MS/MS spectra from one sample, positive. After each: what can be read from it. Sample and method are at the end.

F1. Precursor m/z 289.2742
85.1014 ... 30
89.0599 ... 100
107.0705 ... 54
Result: Composition C17H37O3+; not identified further. Retention time: 338 s.
Peaks: 107.0705: C4H11O3+; 85.1014: C6H13+

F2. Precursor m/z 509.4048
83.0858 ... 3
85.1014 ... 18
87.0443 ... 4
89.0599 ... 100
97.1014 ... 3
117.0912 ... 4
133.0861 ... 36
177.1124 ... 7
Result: Composition C27H57O8+; not identified further. Likely class: Organooxygen compounds. Retention time: 369 s.
Peaks: 87.0443: C4H7O2+; 85.1014: C6H13+

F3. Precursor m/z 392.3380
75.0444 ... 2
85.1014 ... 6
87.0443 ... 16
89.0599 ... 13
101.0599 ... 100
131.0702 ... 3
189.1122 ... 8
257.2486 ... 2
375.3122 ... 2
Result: C21H46NO5+; most likely C21H42O5 as [M+NH4]+. No structure assigned. Retention time: 426 s.
Peaks: 189.1122: C9H17O4+; 101.0599: C5H9O2+; 87.0443: C4H7O2+; 85.1014: C6H13+

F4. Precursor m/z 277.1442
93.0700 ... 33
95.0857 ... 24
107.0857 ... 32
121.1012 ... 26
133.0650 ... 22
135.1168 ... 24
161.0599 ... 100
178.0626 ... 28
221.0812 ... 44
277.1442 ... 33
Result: Composition C16H21O4+; not identified further. Retention time: 287 s.
Peaks: 277.1442: C16H21O4+ precursor; 221.0812: C12H13O4+ (C4H8 lost); 178.0626: C10H10O3+•; 161.0599: C10H9O2+; 135.1168: C10H15+; 133.0650: C9H9O+; 121.1012: C9H13+; 107.0857: C8H11+; 95.0857: C7H11+; 93.0700: C7H9+

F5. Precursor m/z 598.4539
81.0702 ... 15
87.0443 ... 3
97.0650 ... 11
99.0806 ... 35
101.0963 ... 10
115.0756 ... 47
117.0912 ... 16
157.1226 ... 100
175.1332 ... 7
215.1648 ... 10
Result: C30H64NO10+; most likely C30H60O10 as [M+NH4]+. No structure assigned. Likely class: Organooxygen compounds. Retention time: 354 s.
Peaks: 215.1648: C12H23O3+; 175.1332: C9H19O3+; 157.1226: C9H17O2+; 117.0912: C6H13O2+; 115.0756: C6H11O2+; 101.0963: C6H13O+; 99.0806: C6H11O+; 97.0650: C6H9O+; 81.0702: C6H9+
Structure candidates for C30H60O10 [M+NH4]+, most likely first: C=CCOCC(C)OCC(C)OCC(C)OCC(C)OCC(C)OCC(C)OCC(C)OCC(C)OCC(C)O (in silico) (0.16); C=CCOC(C)COC(C)COC(C)COC(C)COC(C)COC(C)COC(C)COC(C)COC(C)CO (in silico) (0.04); 1,5,9,13,17,21,25,29,33,37-decaoxacyclotetracontane, C1COCCCOCCCOCCCOCCCOCCCOCCCOCCCOCCCOCCCOC1 (0.03); not listed (0.77)

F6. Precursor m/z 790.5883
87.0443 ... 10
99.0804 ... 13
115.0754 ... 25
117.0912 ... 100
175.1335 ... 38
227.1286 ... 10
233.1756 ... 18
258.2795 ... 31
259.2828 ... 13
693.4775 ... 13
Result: Composition C39H84NO14+; not identified further. Retention time: 350 s.
Peaks: 258.2795: C16H36NO+; 233.1756: C12H25O4+; 227.1286: C12H19O4+; 175.1335: C9H19O3+; 117.0912: C6H13O2+; 115.0754: C6H11O2+; 99.0804: C6H11O+; 87.0443: C4H7O2+

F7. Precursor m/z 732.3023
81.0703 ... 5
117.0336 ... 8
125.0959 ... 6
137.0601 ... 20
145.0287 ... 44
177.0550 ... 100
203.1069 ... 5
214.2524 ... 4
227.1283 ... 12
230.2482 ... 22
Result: Composition C40H46NO12+; not identified further. Retention time: 312 s.
Peaks: 230.2482: C14H32NO+; 227.1283: C12H19O4+; 214.2524: C14H32N+; 203.1069: C13H15O2+; 177.0550: C10H9O3+; 145.0287: C9H5O2+; 137.0601: C8H9O2+; 125.0959: C8H13O+; 117.0336: C8H5O+; 81.0703: C6H9+

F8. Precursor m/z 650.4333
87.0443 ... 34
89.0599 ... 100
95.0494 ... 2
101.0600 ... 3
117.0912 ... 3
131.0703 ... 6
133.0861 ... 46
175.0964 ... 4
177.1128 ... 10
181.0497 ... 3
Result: C29H64NO14+; most likely C29H60O14 as [M+NH4]+. No structure assigned. Retention time: 207 s.
Peaks: 177.1128: C8H17O4+; 175.0964: C8H15O4+; 133.0861: C6H13O3+; 131.0703: C6H11O3+; 89.0599: C4H9O2+; 87.0443: C4H7O2+

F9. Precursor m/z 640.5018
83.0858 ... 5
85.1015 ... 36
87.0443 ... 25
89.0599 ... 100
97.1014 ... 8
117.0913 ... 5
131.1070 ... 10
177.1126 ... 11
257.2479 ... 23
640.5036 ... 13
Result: C33H70NO10+; most likely C33H66O10 as [M+NH4]+. No structure assigned. Retention time: 478 s.
Peaks: 640.5036: C33H70NO10+ precursor; 257.2479: C16H33O2+; 177.1126: C8H17O4+; 131.1070: C7H15O2+; 117.0913: C6H13O2+; 97.1014: C7H13+; 89.0599: C4H9O2+; 87.0443: C4H7O2+; 85.1015: C6H13+; 83.0858: C6H11+
Structure candidates for C33H66O10 [M+NH4]+, most likely first: C=CCOCCOCCOCCOCCOCCOCCOCCOCCOCCOCCCCCCCCCCCC (0.53); CCCCCCCCCCCCOCCOCCOCCOCCOCCOCCOCCOCCC(=O)OC(C)(C)C (0.04); CCCCCCCCCCCCOCCOCCOCCOCCOCCOCCOCCOCCOC1CCCCO1 (0.04); not listed (0.39)

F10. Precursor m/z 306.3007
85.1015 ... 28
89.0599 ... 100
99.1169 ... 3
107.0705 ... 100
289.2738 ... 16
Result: C17H40NO3+; most likely C17H36O3 as [M+NH4]+. No structure assigned. Likely class: Organooxygen compounds. Retention time: 338 s.
Peaks: 289.2738: C17H37O3+ (NH3 lost); 107.0705: C4H11O3+; 85.1015: C6H13+
Structure candidates for C17H36O3 [M+NH4]+, most likely first: 2-(2-tridecoxyethoxy)ethanol, CCCCCCCCCCCCCOCCOCCO (0.16); 2-[2-(11-methyldodecoxy)ethoxy]ethanol, CC(C)CCCCCCCCCCOCCOCCO (0.08); CCC(C)CCCCCCCCCOCCOCCO (in silico) (0.03); not listed (0.73)

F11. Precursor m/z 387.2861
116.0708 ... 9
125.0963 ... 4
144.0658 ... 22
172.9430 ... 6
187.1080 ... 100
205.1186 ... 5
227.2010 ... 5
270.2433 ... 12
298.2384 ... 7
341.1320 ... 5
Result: Level 4: C20H38N2O5 | [M+H]+. Retention time: 302 s.
Peaks: 298.2384: C17H32NO3+ (C3H7NO2 lost); 270.2433: C16H32NO2+; 227.2010: C14H27O2+; 205.1186: C8H17N2O4+; 187.1080: C8H15N2O3+; 144.0658: C6H10NO3+; 125.0963: C8H13O+; 116.0708: C5H10NO2+

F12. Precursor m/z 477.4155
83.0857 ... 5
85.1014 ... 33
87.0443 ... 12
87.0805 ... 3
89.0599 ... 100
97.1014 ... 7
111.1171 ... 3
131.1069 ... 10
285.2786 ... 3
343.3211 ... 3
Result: C27H57O6+; most likely C27H56O6 as [M+H]+. No structure assigned. Retention time: 486 s.
Peaks: 131.1069: C7H15O2+; 97.1014: C7H13+; 87.0443: C4H7O2+; 85.1014: C6H13+; 83.0857: C6H11+
Structure candidates for C27H56O6 [M+H]+, most likely first: CCCCCCCCCCCCCCOCC(C)OCC(C)OCC(C)OCCOCCO (0.16); CCCCCCCCCCCCOCC(C)OCC(C)OCC(C)OCC(C)OCC(C)O (in silico) (0.09); CCCCCCCCCCCCOC(C)COC(C)COC(C)COC(C)COC(C)CO (0.07); not listed (0.68)

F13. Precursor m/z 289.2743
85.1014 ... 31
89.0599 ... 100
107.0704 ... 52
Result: C17H37O3+; most likely C17H36O3 as [M+H]+. No structure assigned. Retention time: 422 s.
Peaks: 107.0704: C4H11O3+; 85.1014: C6H13+

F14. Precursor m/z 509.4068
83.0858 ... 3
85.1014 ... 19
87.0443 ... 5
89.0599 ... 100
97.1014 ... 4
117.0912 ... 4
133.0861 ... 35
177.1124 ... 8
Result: Composition C27H57O8+; not identified further. Retention time: 416 s.
Peaks: 87.0443: C4H7O2+; 85.1014: C6H13+

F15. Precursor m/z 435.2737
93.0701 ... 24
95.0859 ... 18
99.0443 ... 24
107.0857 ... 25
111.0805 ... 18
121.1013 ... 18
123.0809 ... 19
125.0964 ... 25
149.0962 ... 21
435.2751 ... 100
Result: Composition C25H39O6+; not identified further. Retention time: 268 s.
Peaks: 435.2751: C25H39O6+ precursor; 149.0962: C10H13O+; 125.0964: C8H13O+; 123.0809: C8H11O+; 121.1013: C9H13+; 111.0805: C7H11O+; 107.0857: C8H11+; 99.0443: C5H7O2+; 95.0859: C7H11+; 93.0701: C7H9+

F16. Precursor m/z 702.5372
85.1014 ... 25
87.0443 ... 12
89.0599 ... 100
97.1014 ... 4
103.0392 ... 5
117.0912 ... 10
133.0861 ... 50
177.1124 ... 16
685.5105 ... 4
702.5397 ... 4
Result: C35H76NO12+; most likely C35H72O12 as [M+NH4]+. No structure assigned. Retention time: 392 s.
Peaks: 702.5397: C35H76NO12+ precursor; 685.5105: C35H73O12+ (NH3 lost); 177.1124: C8H17O4+; 133.0861: C6H13O3+; 117.0912: C6H13O2+; 103.0392: C4H7O3+; 89.0599: C4H9O2+; 87.0443: C4H7O2+; 85.1014: C6H13+
Structure candidates for C35H72O12 [M+NH4]+, most likely first: CCCCCCCCCCCCCOCCOCCOCCOCCOCCOCCOCCOCCOCCOCCOCCO (0.30); CC(C)CCCCCCCCCCOCCOCCOCCOCCOCCOCCOCCOCCOCCOCCOCCO (0.08); not listed (0.62)

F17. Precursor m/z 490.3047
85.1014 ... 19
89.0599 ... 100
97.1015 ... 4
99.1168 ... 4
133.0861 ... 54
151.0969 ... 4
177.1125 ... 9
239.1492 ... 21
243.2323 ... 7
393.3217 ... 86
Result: C21H48NO9S+; most likely C21H44O9S as [M+NH4]+. No structure assigned. Likely class: Organic sulfuric acids and derivatives. Retention time: 310 s.
Peaks: 393.3217: C21H45O6+ (H3NO3S lost); 243.2323: C15H31O2+; 239.1492: C10H23O6+; 177.1125: C8H17O4+; 151.0969: C6H15O4+; 133.0861: C6H13O3+; 89.0599: C4H9O2+; 85.1014: C6H13+
Structure candidates for C21H44O9S [M+NH4]+, most likely first: CCCCCCCCCCCOCCOCCOCCOCCOCCOS(=O)(=O)O (in silico) (0.19); not listed (0.81)

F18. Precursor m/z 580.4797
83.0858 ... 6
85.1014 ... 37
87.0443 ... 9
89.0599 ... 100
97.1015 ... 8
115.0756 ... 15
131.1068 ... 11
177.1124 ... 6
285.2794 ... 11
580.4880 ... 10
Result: C31H66NO8+; most likely C31H62O8 as [M+NH4]+. No structure assigned. Likely class: Organooxygen compounds. Retention time: 482 s.
Peaks: 285.2794: C18H37O2+; 131.1068: C7H15O2+; 115.0756: C6H11O2+; 97.1015: C7H13+; 87.0443: C4H7O2+; 85.1014: C6H13+; 83.0858: C6H11+
Structure candidates for C31H62O8 [M+NH4]+, most likely first: C=CCOCCOCCOCCOCCOCCOCCOCCOCCCCCCCCCCCCCC (in silico) (0.16); not listed (0.84)

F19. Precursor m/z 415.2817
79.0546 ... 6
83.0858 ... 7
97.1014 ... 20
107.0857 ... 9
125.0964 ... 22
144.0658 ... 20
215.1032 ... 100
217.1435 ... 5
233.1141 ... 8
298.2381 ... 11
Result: C21H39N2O6+; most likely C21H38N2O6 as [M+H]+. No structure assigned. Retention time: 305 s.
Peaks: 298.2381: C17H32NO3+; 233.1141: C9H17N2O5+; 217.1435: C11H21O4+; 215.1032: C9H15N2O4+; 144.0658: C6H10NO3+; 125.0964: C8H13O+; 107.0857: C8H11+; 97.1014: C7H13+; 83.0858: C6H11+; 79.0546: C6H7+

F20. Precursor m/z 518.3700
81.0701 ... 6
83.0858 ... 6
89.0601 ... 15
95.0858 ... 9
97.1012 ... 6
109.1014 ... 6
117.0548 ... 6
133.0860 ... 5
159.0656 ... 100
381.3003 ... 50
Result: C27H52NO8+; most likely C27H48O8 as [M+NH4]+. No structure assigned. Retention time: 472 s.
Peaks: 381.3003: C23H41O4+; 159.0656: C7H11O4+; 117.0548: C5H9O3+; 109.1014: C8H13+; 97.1012: C7H13+; 95.0858: C7H11+; 83.0858: C6H11+; 81.0701: C6H9+
Structure candidates for C27H48O8 [M+NH4]+, most likely first: 2,3-diacetyloxypropyl 12-acetyloxyoctadecanoate, CCCCCCC(CCCCCCCCCCC(=O)OCC(COC(C)=O)OC(C)=O)OC(C)=O (0.45); 1,3-diacetyloxypropan-2-yl 12-acetyloxyoctadecanoate, CCCCCCC(CCCCCCCCCCC(=O)OC(COC(C)=O)COC(C)=O)OC(C)=O (0.07); CCCCCCCC(CCCCCCCCCC(=O)OCC(COC(C)=O)OC(C)=O)OC(C)=O (0.06); 2,3-diacetyloxypropyl 9-acetyloxyoctadecanoate, CCCCCCCCCC(CCCCCCCC(=O)OCC(COC(C)=O)OC(C)=O)OC(C)=O (0.04); 1,3-diacetyloxypropan-2-yl 10-acetyloxyoctadecanoate, CCCCCCCCC(CCCCCCCCC(=O)OC(COC(C)=O)COC(C)=O)OC(C)=O (0.03); not listed (0.35)

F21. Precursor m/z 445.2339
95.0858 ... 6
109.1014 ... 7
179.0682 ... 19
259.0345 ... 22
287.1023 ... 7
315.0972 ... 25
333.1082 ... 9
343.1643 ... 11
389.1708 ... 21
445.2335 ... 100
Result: C20H39NaO7P+; most likely C20H39O7P as [M+Na]+. No structure assigned. Retention time: 405 s.
Peaks: 445.2335: C20H39NaO7P+ precursor; 389.1708: C16H31NaO7P+ (C4H8 lost); 343.1643: C15H29NaO5P+; 333.1082: C12H23NaO7P+; 315.0972: C12H21NaO6P+; 287.1023: C11H21NaO5P+; 259.0345: C8H13NaO6P+; 179.0682: C8H12NaO3+; 109.1014: C8H13+; 95.0858: C7H11+
Structure candidates for C20H39O7P [M+Na]+, most likely first: dibutyl 2-dibutoxyphosphorylbutanedioate, CCCCOC(=O)CC(C(=O)OCCCC)P(=O)(OCCCC)OCCCC (0.54); CC(C)COC(=O)CC(C(=O)OCC(C)C)P(=O)(OCC(C)C)OCC(C)C (in silico) (0.06); not listed (0.40)

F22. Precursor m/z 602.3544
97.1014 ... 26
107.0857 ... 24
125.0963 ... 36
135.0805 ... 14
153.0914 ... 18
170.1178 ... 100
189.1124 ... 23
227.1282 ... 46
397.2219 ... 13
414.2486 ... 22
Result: Tentative composition C30H52NO11+. Retention time: 294 s.
Peaks: 414.2486: C21H36NO7+; 397.2219: C21H33O7+; 227.1282: C12H19O4+; 189.1124: C9H17O4+; 170.1178: C9H16NO2+; 153.0914: C9H13O2+; 135.0805: C9H11O+; 125.0963: C8H13O+; 107.0857: C8H11+; 97.1014: C7H13+

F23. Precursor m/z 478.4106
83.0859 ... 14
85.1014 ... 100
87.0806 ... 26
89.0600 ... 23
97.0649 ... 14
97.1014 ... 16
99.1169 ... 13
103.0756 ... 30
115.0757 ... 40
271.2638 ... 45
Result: C26H56NO6+; most likely C26H52O6 as [M+NH4]+. No structure assigned. Retention time: 476 s.
Peaks: 271.2638: C17H35O2+; 115.0757: C6H11O2+; 103.0756: C5H11O2+; 99.1169: C7H15+; 97.1014: C7H13+; 97.0649: C6H9O+; 87.0806: C5H11O+; 85.1014: C6H13+; 83.0859: C6H11+

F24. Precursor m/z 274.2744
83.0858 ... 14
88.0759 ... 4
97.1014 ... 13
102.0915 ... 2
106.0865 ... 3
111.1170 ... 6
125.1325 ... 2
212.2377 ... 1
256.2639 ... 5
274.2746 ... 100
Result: Composition C16H36NO2+; not identified further. Retention time: 308 s.
Peaks: 274.2746: C16H36NO2+ precursor; 256.2639: C16H34NO+ (H2O lost); 212.2377: C14H30N+ (C2H6O2 lost); 125.1325: C9H17+; 111.1170: C8H15+; 106.0865: C4H12NO2+; 102.0915: C5H12NO+; 97.1014: C7H13+; 88.0759: C4H10NO+; 83.0858: C6H11+

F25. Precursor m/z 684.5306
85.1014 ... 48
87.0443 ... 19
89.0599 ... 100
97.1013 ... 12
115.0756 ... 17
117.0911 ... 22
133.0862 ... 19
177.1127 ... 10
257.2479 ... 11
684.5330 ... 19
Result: C35H74NO11+; most likely C35H70O11 as [M+NH4]+. No structure assigned. Retention time: 440 s.
Peaks: 684.5330: C35H74NO11+ precursor; 257.2479: C16H33O2+; 177.1127: C8H17O4+; 133.0862: C6H13O3+; 117.0911: C6H13O2+; 115.0756: C6H11O2+; 97.1013: C7H13+; 89.0599: C4H9O2+; 87.0443: C4H7O2+; 85.1014: C6H13+
Structure candidates for C35H70O11 [M+NH4]+, most likely first: C=CCOCCOCCOCCOCCOCCOCCOCCOCCOCCOCCOCCCCCCCCCCCC (0.44); CCCCCCCCCCCCOCCOCCOCCOCCOCCOCCOCCOCCOCCOC1CCCCO1 (0.05); CCCCCCCCCCCCOCCOCCOCCOCCOCCOCCOCCOCCOCCC(=O)OC(C)(C)C (0.04); not listed (0.47)

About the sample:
Study organism: Homo sapiens
Mass spectrometer: Q Exactive
Study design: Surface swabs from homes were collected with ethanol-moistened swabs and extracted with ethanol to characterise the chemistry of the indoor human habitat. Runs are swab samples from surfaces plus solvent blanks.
Extract: ethanol
Setting: house
Material: surface swab
Study: Homechem LCMS data
Tags: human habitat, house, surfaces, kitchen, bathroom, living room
